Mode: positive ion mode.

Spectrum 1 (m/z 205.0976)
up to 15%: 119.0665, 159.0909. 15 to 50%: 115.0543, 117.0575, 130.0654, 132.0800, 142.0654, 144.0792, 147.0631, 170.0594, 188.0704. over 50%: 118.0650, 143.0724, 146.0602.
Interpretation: [M+H]+ of Tryptophan (C11H12N2O2); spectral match. NC(Cc1c[nH]c2ccccc12)C(=O)O. Retention 169 s.
Fragment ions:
  m/z 188.0704 C11H10NO2+
  m/z 170.0594 C11H8NO+
  m/z 159.0909 C10H11N2+ tryptophan immonium
  m/z 146.0602 C9H8NO+
  m/z 144.0792 C10H10N+
  m/z 142.0654 C10H8N+
  m/z 132.0800 C9H10N+ (*Cc1c[nH]c2ccccc12)
  m/z 130.0654 C9H8N+ indolylmethyl (quinolinium)
  m/z 118.0650 C8H8N+ (*c1c[nH]c2ccccc12)
  m/z 115.0543 C9H7+

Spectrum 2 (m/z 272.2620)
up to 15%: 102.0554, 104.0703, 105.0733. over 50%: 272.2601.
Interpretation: Composition C16H34NO2+; not identified further. Retention 397 s.
Fragment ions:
  m/z 272.2601 precursor
  m/z 104.0703 C4H10NO2+
  m/z 102.0554 C4H8NO2+
Chance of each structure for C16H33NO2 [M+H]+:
  30% 2-(Dodecyldimethylammonio)acetate, CCCCCCCCCCCC[N+](C)(C)CC(=O)[O-]
  70% not listed

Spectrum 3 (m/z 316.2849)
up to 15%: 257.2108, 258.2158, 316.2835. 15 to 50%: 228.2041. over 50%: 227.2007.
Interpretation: Composition C18H38NO3+; not identified further. Retention 413 s.
Fragment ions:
  m/z 316.2835 precursor
  m/z 257.2108 C15H29O3+
  m/z 227.2007 C14H27O2+

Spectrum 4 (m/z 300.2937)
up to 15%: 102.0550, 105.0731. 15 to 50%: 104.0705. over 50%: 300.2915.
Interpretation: Composition C18H38NO2+; not identified further. Class: Carboxylic acids and derivatives. Retention 445 s.
Fragment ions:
  m/z 300.2915 precursor
  m/z 104.0705 C4H10NO2+
  m/z 102.0550 C4H8NO2+
Chance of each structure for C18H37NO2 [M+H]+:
  30% 2-[dimethyl(tetradecyl)azaniumyl]acetate, CCCCCCCCCCCCCC[N+](C)(C)CC(=O)[O-]
  70% not listed

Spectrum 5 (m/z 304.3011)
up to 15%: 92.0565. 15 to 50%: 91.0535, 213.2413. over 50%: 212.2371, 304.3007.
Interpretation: [M]+ of C21H38N: Benzododecinium, CCCCCCCCCCCC[N+](C)(C)Cc1ccccc1, or an isomer much like it. Retention 465 s.
Fragment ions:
  m/z 304.3007 precursor
  m/z 212.2371 C14H30N+
  m/z 91.0535 C7H7+
Chance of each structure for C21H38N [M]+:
  97% Benzododecinium, CCCCCCCCCCCC[N+](C)(C)Cc1ccccc1
  3% not listed

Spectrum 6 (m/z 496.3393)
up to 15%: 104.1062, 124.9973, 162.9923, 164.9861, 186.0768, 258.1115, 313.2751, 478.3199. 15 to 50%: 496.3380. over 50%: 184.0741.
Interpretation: Level 3: LPC 16:0 | C24H50NO7P | [M+H]+. Retention 472 s.
Fragment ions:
  m/z 496.3380 precursor
  m/z 313.2751 C19H37O3+
  m/z 104.1062 C5H14NO+

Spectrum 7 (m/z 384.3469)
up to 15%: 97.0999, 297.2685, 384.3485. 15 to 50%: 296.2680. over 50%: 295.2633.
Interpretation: Composition C23H46NO3+; not identified further. Retention 491 s.
Fragment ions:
  m/z 384.3485 precursor
  m/z 295.2633 C19H35O2+
  m/z 97.0999 C7H13+

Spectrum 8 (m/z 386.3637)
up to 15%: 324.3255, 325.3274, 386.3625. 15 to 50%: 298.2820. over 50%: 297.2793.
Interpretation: Composition C23H48NO3+; not identified further. Retention 519 s.
Fragment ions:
  m/z 386.3625 precursor
  m/z 324.3255 C21H42NO+
  m/z 297.2793 C19H37O2+

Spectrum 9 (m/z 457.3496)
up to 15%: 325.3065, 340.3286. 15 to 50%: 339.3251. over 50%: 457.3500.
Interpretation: Ion C24H50NaO6+, likely [M+Na]+ of C24H50O6; structure open. This ion alone may not settle the call. Retention 588 s.
Fragment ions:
  m/z 457.3500 precursor
  m/z 339.3251 C22H43O2+
  m/z 325.3065 C21H41O2+

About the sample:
Organism listed for the study: Homo sapiens
Instrument: maXis
Sample: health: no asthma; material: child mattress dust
Title: Mattress Dust
Keywords: asthma
Repository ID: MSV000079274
